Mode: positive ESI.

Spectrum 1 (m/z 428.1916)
393.155 100 C20H25O8+ loss of H2O + NH3
347.149 76 C19H23O6+ loss of CH7NO3
365.161 66 C19H25O7+ loss of CH5NO2
375.142 63 C20H23O7+ loss of 2 H2O + NH3
411.167 62
333.134 61 C18H21O6+ loss of C2H9NO3
287.128 56 C17H19O4+
315.122 54 C18H19O5+
361.128 49 C19H21O7+ loss of CH9NO2
379.139 48 C19H23O8+ loss of CH7NO
269.116 48 C17H17O3+
329.138 46 C19H21O5+ loss of CH9NO4
305.138 41 C17H21O5+
273.113 40
301.142 37 C18H21O4+
245.117 37 C15H17O3+
351.145 33 C18H23O7+ loss of C2H7NO2
241.122 32
ID: Ion C20H30NO9+, likely [M+NH4]+ of C20H26O9; structure open. Confidence 0.95. Retention 5.6 min.

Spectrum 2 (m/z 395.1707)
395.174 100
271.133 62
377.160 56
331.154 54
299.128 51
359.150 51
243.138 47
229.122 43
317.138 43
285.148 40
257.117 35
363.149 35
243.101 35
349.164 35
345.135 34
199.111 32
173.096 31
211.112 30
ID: Not annotated. Retention 5.9 min.

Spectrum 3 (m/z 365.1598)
365.160 100 C19H25O7+ precursor
347.150 57 C19H23O6+ loss of H2O
301.143 55 C18H21O4+ loss of CH2O2 + H2O
287.127 50 C17H19O4+ loss of C2H6O3
241.121 41 C16H17O2+
259.131 40
273.149 36 C17H21O3+ loss of C2H4O4
315.123 36 C18H19O5+ loss of CH6O2
319.154 34 C18H23O5+ loss of CH2O2
329.138 33 C19H21O5+ loss of 2 H2O
199.111 33 C14H15O+
173.097 30 C12H13O+
227.107 28 C15H15O2+
305.138 27 C17H21O5+ loss of C2H4O2
283.133 27 C18H19O3+ loss of CH6O4
245.117 27 C15H17O3+
269.117 26 C17H17O3+ loss of C2H8O4
213.127 26 C15H17O+
ID: The ion is C19H25O7+. Confidence 1.00. Retention 5.8 min.

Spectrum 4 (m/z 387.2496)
100.076 100 C5H10NO+
387.250 70 C19H35N2O6+ precursor
256.155 60 C13H22NO4+
114.091 59 C6H12NO+
242.139 55 C12H20NO4+
192.102 50 C11H14NO2+
224.129 43 C12H18NO3+
115.075 36 C6H11O2+
96.081 35 C6H10N+
129.091 34 C7H13O2+
206.118 32 C12H16NO2+
210.112 30 C11H16NO3+
164.107 18 C10H14NO+
352.148 16
228.159 14 C12H22NO3+
245.117 11
306.143 6
178.123 6 C11H16NO+
ID: Ion C19H35N2O6+, likely [M+H]+ of C19H34N2O6; structure open. Confidence 0.97. Retention 6.0 min.

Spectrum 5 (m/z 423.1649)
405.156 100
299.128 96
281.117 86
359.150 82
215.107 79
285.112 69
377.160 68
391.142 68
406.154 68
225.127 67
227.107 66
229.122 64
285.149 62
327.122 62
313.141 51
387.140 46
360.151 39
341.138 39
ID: No confident match or formula. Retention 5.3 min.

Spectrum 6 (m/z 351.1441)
351.143 100 C18H23O7+ precursor
333.133 43 C18H21O6+ loss of H2O
287.128 37 C17H19O4+ loss of CH2O2 + H2O
273.113 34 C16H17O4+ loss of C2H6O3
305.138 29 C17H21O5+ loss of CH2O2
245.117 26 C15H17O3+
217.123 23 C14H17O2+
291.121 20
187.112 19 C13H15O+
199.112 18 C14H15O+
227.107 18 C15H15O2+
319.124 18
231.102 18 C14H15O3+
287.164 18
259.133 17 C16H19O3+ loss of C2H4O4
315.122 17 C18H19O5+ loss of 2 H2O
173.096 17 C12H13O+
157.101 16 C12H13+
ID: The ion is C18H23O7+. Confidence 1.00. Retention 5.3 min.

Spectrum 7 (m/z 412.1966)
377.160 100 C20H25O7+ loss of H2O + NH3
395.172 76 C20H27O8+ loss of NH3
331.154 60 C19H23O5+ loss of CH7NO3
363.144 54 C19H23O7+ loss of CH7NO
349.165 54 C19H25O6+ loss of CH5NO2
359.149 52 C20H23O6+ loss of 2 H2O + NH3
317.139 51 C18H21O5+ loss of C2H9NO3
299.128 46 C18H19O4+
345.134 44 C19H21O6+ loss of CH9NO2
303.123 34 C17H19O5+
335.148 32 C18H23O6+ loss of C2H7NO2
271.133 32 C17H19O3+
285.149 30 C18H21O3+
313.143 29 C19H21O4+ loss of CH9NO4
377.198 29
289.143 29 C17H21O4+
229.122 24 C15H17O2+
243.138 23 C16H19O2+
ID: Ion C20H30NO8+, likely [M+NH4]+ of C20H26O8; structure open. Confidence 0.96. Retention 6.2 min.

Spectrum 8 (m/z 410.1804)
375.144 100 C20H23O7+ loss of H2O + NH3
393.152 86
347.149 69 C19H23O6+ loss of CH5NO2
329.138 66 C19H21O5+ loss of CH7NO3
357.133 48 C20H21O6+ loss of 2 H2O + NH3
357.171 34
269.117 33 C17H17O3+
375.181 33
315.123 31 C18H19O5+ loss of C2H9NO3
361.129 31 C19H21O7+ loss of CH7NO
410.184 30 C20H28NO8+ precursor
287.127 28 C17H19O4+
301.143 26 C18H21O4+
333.134 23 C18H21O6+ loss of C2H7NO2
343.117 23 C19H19O6+ loss of CH9NO2
329.175 23
229.122 21 C15H17O2+
393.193 21
ID: Ion C20H28NO8+, likely [M+NH4]+ of C20H24O8; structure open. Confidence 0.96. Retention 5.7 min.

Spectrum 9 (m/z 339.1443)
219.102 100 C13H15O3+
173.096 81 C12H13O+
205.122 51 C13H17O2+
233.117 43 C14H17O3+
215.107 39 C14H15O2+
339.144 38 C17H23O7+ precursor
321.133 38 C17H21O6+ loss of H2O
145.101 37 C11H13+
279.122 36 C15H19O5+ loss of C2H4O2
205.086 34 C12H13O3+
275.129 32 C16H19O4+ loss of CH2O2 + H2O
261.110 29
159.081 26 C11H11O+
243.102 25 C15H15O3+ loss of C2H8O4
149.096 24 C10H13O+
201.091 23 C13H13O2+
247.095 23
293.139 22 C16H21O5+ loss of CH2O2
ID: The ion is C17H23O7+. Confidence 1.00. Retention 5.5 min.

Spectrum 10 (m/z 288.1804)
114.091 100 C6H12NO+
256.154 43 C13H22NO4+ loss of CH4O
224.128 42 C12H18NO3+ loss of C2H8O2
96.081 30 C6H10N+
206.118 26 C12H16NO2+ loss of C2H10O3
129.091 22 C7H13O2+
228.160 18 C12H22NO3+ loss of C2H4O2
288.180 15 C14H26NO5+ precursor
146.118 11 C7H16NO2+
111.044 9 C6H7O2+
178.123 8 C11H16NO+
115.075 4 C6H11O2+
180.138 4 C11H18NO+
ID: Ion C14H26NO5+, likely [M+H]+ of C14H25NO5; structure open. Likely class: Fatty Acyls. Confidence 1.00. Retention 6.2 min.
Chance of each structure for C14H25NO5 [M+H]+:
  0.10 COC(=O)CCCCCNC(=O)CCCCCC(=O)O (in silico)
  0.05 COC(=O)CCCCCNC(=O)CCCCC(=O)OC (in silico)
  0.85 not listed

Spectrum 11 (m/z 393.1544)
393.155 100 C20H25O8+ precursor
269.117 29 C17H17O3+
315.123 27 C18H19O5+ loss of C2H6O3
375.144 26 C20H23O7+ loss of H2O
329.138 23 C19H21O5+ loss of CH2O2 + H2O
347.151 23 C19H23O6+ loss of CH2O2
273.112 22 C16H17O4+
255.138 21 C17H19O2+
357.134 21 C20H21O6+ loss of 2 H2O
241.123 20 C16H17O2+
361.133 18
375.183 18
287.128 18 C17H19O4+
315.160 16 C19H23O4+ loss of CH2O4
297.111 16 C18H17O4+ loss of C2H8O4
301.144 16 C18H21O4+ loss of C2H4O4
283.132 16 C18H19O3+
331.153 15 C19H23O5+ loss of CH2O3
ID: The ion is C20H25O8+. Confidence 1.00. Retention 5.3 min.

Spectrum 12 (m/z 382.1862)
365.160 100 C19H25O7+ loss of NH3
347.150 92 C19H23O6+ loss of H2O + NH3
301.143 53 C18H21O4+ loss of CH7NO3
329.138 52 C19H21O5+ loss of 2 H2O + NH3
319.154 43 C18H23O5+ loss of CH5NO2
333.134 34 C18H21O6+ loss of CH7NO
305.140 30
287.128 26 C17H19O4+ loss of C2H9NO3
365.121 24
283.133 22 C18H19O3+ loss of CH9NO4
315.121 22
241.124 21 C16H17O2+
231.139 20 C15H19O2+
257.154 20 C17H21O2+
347.111 19
273.149 18 C17H21O3+
201.091 18 C13H13O2+
259.133 18 C16H19O3+
ID: Ion C19H28NO7+, likely [M+NH4]+ of C19H24O7; structure open. Confidence 0.94. Retention 5.9 min.

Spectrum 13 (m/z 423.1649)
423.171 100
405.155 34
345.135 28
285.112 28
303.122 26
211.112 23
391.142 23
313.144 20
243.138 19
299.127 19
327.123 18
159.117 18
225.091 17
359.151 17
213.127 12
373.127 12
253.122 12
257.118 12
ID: No annotation. Retention 5.7 min.

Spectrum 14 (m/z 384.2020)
349.165 100 C19H25O6+ loss of H2O + NH3
303.159 96 C18H23O4+ loss of CH7NO3
331.154 87 C19H23O5+ loss of 2 H2O + NH3
349.128 84
367.136 84
321.170 81 C18H25O5+ loss of CH5NO2
367.180 66
321.133 49 C17H21O6+ loss of C2H9NO
335.149 46 C18H23O6+ loss of CH7NO
285.148 44 C18H21O3+ loss of CH9NO4
289.107 43 C16H17O5+ loss of C3H13NO2
243.138 42 C16H19O2+
261.114 39
275.128 35 C16H19O4+
303.123 35 C17H19O5+ loss of C2H11NO2
257.153 34 C17H21O2+
289.142 32 C17H21O4+ loss of C2H9NO3
335.112 32
ID: Ion C19H30NO7+, likely [M+NH4]+ of C19H26O7; structure open. Confidence 0.96. Retention 6.1 min.

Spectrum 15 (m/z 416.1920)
381.153 100 C19H25O8+ loss of H2O + NH3
321.133 82 C17H21O6+ loss of C2H9NO3
303.123 78 C17H19O5+
353.160 71 C18H25O7+ loss of CH5NO2
349.128 69 C18H21O7+ loss of CH9NO2
339.144 58 C17H23O7+ loss of C2H7NO2
335.149 53 C18H23O6+ loss of CH7NO3
399.165 52 C19H27O9+ loss of NH3
363.143 51 C19H23O7+ loss of 2 H2O + NH3
367.139 50 C18H23O8+ loss of CH7NO
243.102 49
261.112 49
285.112 47 C17H17O4+
275.128 46 C16H19O4+
307.117 45 C16H19O6+
289.107 45 C16H17O5+
331.117 41 C18H19O6+ loss of CH11NO3
307.155 40 C17H23O5+
ID: Ion C19H30NO9+, likely [M+NH4]+ of C19H26O9; structure open. Confidence 0.96. Retention 6.1 min.

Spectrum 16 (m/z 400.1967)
365.160 100 C19H25O7+ loss of H2O + NH3
347.149 53 C19H23O6+ loss of 2 H2O + NH3
319.154 51 C18H23O5+ loss of CH7NO3
305.138 50 C17H21O5+ loss of C2H9NO3
337.164 46 C18H25O6+ loss of CH5NO2
287.128 44 C17H19O4+
333.133 44 C18H21O6+ loss of CH9NO2
351.144 41 C18H23O7+ loss of CH7NO
383.174 39
259.131 38
277.143 30 C16H21O4+
273.149 24 C17H21O3+
301.142 23 C18H21O4+ loss of CH9NO4
231.102 23
337.128 22 C17H21O7+ loss of C2H9NO
259.096 21
315.122 20 C18H19O5+ loss of CH11NO3
291.159 20 C17H23O4+
ID: Ion C19H30NO8+, likely [M+NH4]+ of C19H26O8; structure open. Confidence 0.98. Retention 6.2 min.

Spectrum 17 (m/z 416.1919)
381.156 100 C19H25O8+ loss of H2O + NH3
335.149 66 C18H23O6+ loss of CH7NO3
363.144 59 C19H23O7+ loss of 2 H2O + NH3
321.133 58 C17H21O6+ loss of C2H9NO3
303.122 44 C17H19O5+
317.138 43 C18H21O5+ loss of CH9NO4
275.125 42
349.128 41 C18H21O7+ loss of CH9NO2
353.157 36
289.109 35
399.172 34
353.124 34 C17H21O8+ loss of C2H9NO
285.111 34 C17H17O4+
289.143 33 C17H21O4+
367.142 33
331.118 32 C18H19O6+ loss of CH11NO3
275.095 32
381.116 32
ID: Ion C19H30NO9+, likely [M+NH4]+ of C19H26O9; structure open. Confidence 0.96. Retention 5.4 min.

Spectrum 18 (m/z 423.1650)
423.165 100 C21H27O9+ precursor
345.133 20 C19H21O6+ loss of C2H6O3
405.154 20 C21H25O8+ loss of H2O
257.117 15 C16H17O3+
327.122 14 C19H19O5+ loss of C2H8O4
345.171 14 C20H25O5+ loss of CH2O4
211.113 13 C15H15O+
313.143 13 C19H21O4+
327.159 13 C20H23O4+ loss of CH4O5
187.111 13 C13H15O+
405.201 12
363.143 12 C19H23O7+ loss of C2H4O2
267.102 9
299.126 9 C18H19O4+
303.123 9 C17H19O5+
373.125 8
197.096 8 C14H13O+
359.147 8
ID: Ion C21H27O9+, likely [M+H]+ of C21H26O9; structure open. Confidence 0.83. Retention 6.1 min.
Chance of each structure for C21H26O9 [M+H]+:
  0.08 COC1C(=O)OC2OC34C(=O)OC5CC(C(C)(C)C)C21C53CC1OC(=O)C(C)C14O
  0.04 COC(=O)CC1OC(=O)C=C2C1C(O)C1OC(=O)C3(C)C1C2(C)C(O)C1(C)OC13C
  0.03 CC1C(=O)CC2C(O)C34C5CC(C(C)(C)C)C36C(OC(=O)C6O)OC4(C(=O)O5)C12O
  0.85 not listed

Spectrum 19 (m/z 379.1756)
379.176 100 C20H27O7+ precursor
361.165 65 C20H25O6+ loss of H2O
301.143 60 C18H21O4+ loss of C2H6O3
315.159 57 C19H23O4+ loss of CH2O2 + H2O
241.123 53 C16H17O2+
283.133 42 C18H19O3+ loss of C2H8O4
273.149 40 C17H21O3+
329.139 39 C19H21O5+ loss of CH6O2
171.117 37 C13H15+
187.112 37 C13H15O+
273.113 36 C16H17O4+
333.170 35 C19H25O5+ loss of CH2O2
287.127 32 C17H19O4+ loss of C3H8O3
319.155 32 C18H23O5+ loss of C2H4O2
245.117 31 C15H17O3+
269.118 31 C17H17O3+
343.155 30 C20H23O5+ loss of 2 H2O
255.138 30 C17H19O2+
ID: The ion is C20H27O7+. Confidence 1.00. Retention 6.1 min.

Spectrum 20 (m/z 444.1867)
409.148 100 C20H25O9+ loss of H2O + NH3
363.144 60 C19H23O7+ loss of CH7NO3
391.134 55
349.128 53 C18H21O7+ loss of C2H9NO3
331.117 48 C18H19O6+
377.122 48 C19H21O8+ loss of CH9NO2
303.123 42 C17H19O5+
345.133 40 C19H21O6+ loss of CH9NO4
317.138 39 C18H21O5+
381.155 39 C19H25O8+ loss of CH5NO2
359.112 34 C19H19O7+ loss of CH11NO3
395.132 34
285.112 34 C17H17O4+
299.128 30 C18H19O4+
391.184 29 C17H29NO9+•
271.096 28
215.107 27 C14H15O2+
257.117 27
ID: The ion is C20H30NO10+. Confidence 1.00. Retention 5.3 min.

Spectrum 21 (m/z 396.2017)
361.166 100 C20H25O6+ loss of H2O + NH3
379.179 85
333.170 49 C19H25O5+ loss of CH5NO2
343.155 49 C20H23O5+ loss of 2 H2O + NH3
315.159 48 C19H23O4+ loss of CH7NO3
361.127 45
379.130 45
301.143 38 C18H21O4+ loss of C2H9NO3
333.133 33 C18H21O6+ loss of C2H9NO
255.137 24 C17H19O2+
319.154 21 C18H23O5+ loss of C2H7NO2
396.206 21 C20H30NO7+ precursor
283.132 21 C18H19O3+
315.122 20 C18H19O5+ loss of C2H11NO2
241.123 19
343.116 19
287.126 18
297.149 18 C19H21O3+ loss of CH9NO4
ID: Ion C20H30NO7+, likely [M+NH4]+ of C20H26O7; structure open. Confidence 0.96. Retention 6.2 min.

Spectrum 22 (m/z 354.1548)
248.092 100 C13H14NO4+
280.118 78 C14H18NO5+ loss of C3H6O2
220.097 33 C12H14NO3+
319.154 23
354.155 20 C17H24NO7+ precursor
337.165 13
337.127 8 C17H21O7+ loss of NH3
301.143 7
294.133 7 C15H20NO5+ loss of C2H4O2
322.131 7
291.159 6
319.117 6 C17H19O6+ loss of H2O + NH3
273.148 5
291.122 5 C16H19O5+ loss of CH5NO2
ID: The ion is C17H24NO7+. Confidence 0.95. Retention 5.7 min.

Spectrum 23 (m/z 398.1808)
363.144 100 C19H23O7+ loss of H2O + NH3
381.154 87 C19H25O8+ loss of NH3
317.139 66 C18H21O5+ loss of CH7NO3
345.133 53 C19H21O6+ loss of 2 H2O + NH3
335.149 40 C18H23O6+ loss of CH5NO2
303.123 35 C17H19O5+ loss of C2H9NO3
299.128 34 C18H19O4+ loss of CH9NO4
257.118 30 C16H17O3+
289.143 30 C17H21O4+
349.128 28 C18H21O7+ loss of CH7NO
345.170 27
229.123 26 C15H17O2+
285.112 25 C17H17O4+
331.119 25 C18H19O6+ loss of CH9NO2
363.182 25
271.133 24 C17H19O3+
275.128 23 C16H19O4+
215.107 21 C14H15O2+
ID: The ion is C19H28NO8+. Confidence 1.00. Retention 5.3 min.

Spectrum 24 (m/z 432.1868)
397.149 100 C19H25O9+ loss of H2O + NH3
319.117 68 C17H19O6+
351.144 68 C18H23O7+ loss of CH7NO3
337.127 67 C17H21O7+ loss of C2H9NO3
379.137 56
365.124 49 C18H21O8+ loss of CH9NO2
277.107 45
383.134 44 C18H23O9+ loss of CH7NO
369.156 43 C18H25O8+ loss of CH5NO2
291.123 39 C16H19O5+
305.102 35 C16H17O6+
231.102 33 C14H15O3+
333.132 30
259.096 30
273.111 29 C16H17O4+
305.137 27 C17H21O5+
309.133 27 C16H21O6+
323.113 26 C16H19O7+
ID: The ion is C19H30NO10+. Confidence 0.95. Retention 5.3 min.

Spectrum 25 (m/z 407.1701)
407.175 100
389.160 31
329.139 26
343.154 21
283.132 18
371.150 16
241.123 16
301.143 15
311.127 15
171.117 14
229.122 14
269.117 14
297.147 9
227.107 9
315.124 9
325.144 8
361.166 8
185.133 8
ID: No annotation. Retention 6.2 min.

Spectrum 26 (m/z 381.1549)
381.154 100 C19H25O8+ precursor
363.144 58 C19H23O7+ loss of H2O
257.118 49 C16H17O3+
303.122 46 C17H19O5+ loss of C2H6O3
285.112 46 C17H17O4+ loss of C2H8O4
317.139 45 C18H21O5+ loss of CH2O2 + H2O
215.106 37 C14H15O2+
243.101 36 C15H15O3+
289.144 33 C17H21O4+ loss of C2H4O4
275.127 32 C16H19O4+
345.133 32 C19H21O6+ loss of 2 H2O
229.122 31 C15H17O2+
243.138 31 C16H19O2+
349.131 30
271.133 30 C17H19O3+
299.128 30 C18H19O4+ loss of CH6O4
345.171 28
261.112 27 C15H17O4+
ID: The ion is C19H25O8+. Confidence 1.00. Retention 5.6 min.

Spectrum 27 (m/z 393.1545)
393.155 100 C20H25O8+ precursor
375.143 27 C20H23O7+ loss of H2O
347.149 23 C19H23O6+ loss of CH2O2
329.138 22 C19H21O5+ loss of CH2O2 + H2O
263.090 22
241.123 22 C16H17O2+
269.117 20 C17H17O3+
315.122 20 C18H19O5+ loss of C2H6O3
301.143 18 C18H21O4+ loss of C2H4O4
361.130 17
255.101 17 C16H15O3+
227.106 16 C15H15O2+
375.183 16
287.129 15 C17H19O4+
357.171 15
297.112 15 C18H17O4+ loss of C2H8O4
357.134 15 C20H21O6+ loss of 2 H2O
283.133 15 C18H19O3+
ID: Ion formula probably C20H25O8+. Confidence 0.84. Retention 5.7 min.

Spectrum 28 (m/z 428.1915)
393.154 100 C20H25O8+ loss of H2O + NH3
333.134 68 C18H21O6+ loss of C2H9NO3
315.123 59 C18H19O5+
347.148 58 C19H23O6+ loss of CH7NO3
361.128 56 C19H21O7+ loss of CH9NO2
411.164 52 C20H27O9+ loss of NH3
365.159 51 C19H25O7+ loss of CH5NO2
375.138 49
379.136 45
319.155 42 C18H23O5+
351.144 41 C18H23O7+ loss of C2H7NO2
287.129 40 C17H19O4+
375.189 38 C17H29NO8+•
227.107 37 C15H15O2+
241.122 33
301.144 33 C18H21O4+
347.187 31
301.107 31 C17H17O5+
ID: The ion is C20H30NO9+. Confidence 1.00. Retention 6.0 min.

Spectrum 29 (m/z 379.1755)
361.166 100 C20H25O6+ loss of H2O
301.143 89 C18H21O4+ loss of C2H6O3
301.107 87 C17H17O5+ loss of C3H10O2
343.154 82 C20H23O5+ loss of 2 H2O
273.112 80 C16H17O4+
361.129 77
283.132 73 C18H19O3+ loss of C2H8O4
173.096 67 C12H13O+
255.101 66
241.122 66 C16H17O2+
315.158 63 C19H23O4+ loss of CH2O2 + H2O
297.149 60 C19H21O3+ loss of CH6O4
255.138 60 C17H19O2+
213.091 59 C14H13O2+
245.117 56 C15H17O3+
199.112 56 C14H15O+
259.133 53 C16H19O3+
227.107 53 C15H15O2+
ID: The ion is C20H27O7+. Confidence 1.00. Retention 5.7 min.

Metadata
Source given for the study: environmental samples
Instrument: Q Exactive
Material: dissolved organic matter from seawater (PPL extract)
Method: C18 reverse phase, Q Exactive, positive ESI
Extract: solid phase extraction (PPL), methanol
Study: Lab ETNP 2017 and 2018
